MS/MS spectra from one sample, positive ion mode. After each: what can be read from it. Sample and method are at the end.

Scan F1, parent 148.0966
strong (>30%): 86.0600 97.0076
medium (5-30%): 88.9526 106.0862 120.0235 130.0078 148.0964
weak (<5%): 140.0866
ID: Ion formula C6H14NO3+; adduct and structure open. Estimated probability 1.00. Eluted at 0.4 min.
Annotated peaks: 86.0600: C4H8NO+ (C2H6O2 lost) | 106.0862: C4H12NO2+ (C2H2O lost) | 148.0964: C6H14NO3+ (precursor)

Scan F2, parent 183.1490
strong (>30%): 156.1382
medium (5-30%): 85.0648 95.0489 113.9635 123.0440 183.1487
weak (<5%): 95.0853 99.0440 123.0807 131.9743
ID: Likely formula C10H18N2O ([M+H]+, ion C10H19N2O+). Estimated probability 0.94. Eluted at 3.2 min.
Annotated peaks: 85.0648: C5H9O+ (C5H10N2 lost) | 95.0489: C6H7O+ (C4H12N2 lost) | 156.1382: C9H18NO+ (HCN lost) | 183.1487: C10H19N2O+ (precursor)

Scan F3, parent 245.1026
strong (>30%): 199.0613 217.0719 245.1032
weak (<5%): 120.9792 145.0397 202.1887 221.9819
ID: Likely formula C12H12N4O2 ([M+H]+, ion C12H13N4O2+). Estimated probability 0.93. Eluted at 3.5 min.
Annotated peaks: 145.0397: C8H5N2O+ (C4H8N2O lost) | 199.0613: C10H7N4O+ (C2H6O lost) | 217.0719: C10H9N4O2+ (C2H4 lost) | 245.1032: C12H13N4O2+ (precursor)

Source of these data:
MS platform: Q Exactive
Study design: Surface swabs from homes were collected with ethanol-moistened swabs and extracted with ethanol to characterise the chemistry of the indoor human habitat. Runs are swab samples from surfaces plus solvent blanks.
Run type: blank
Title: Homechem LCMS data
Repository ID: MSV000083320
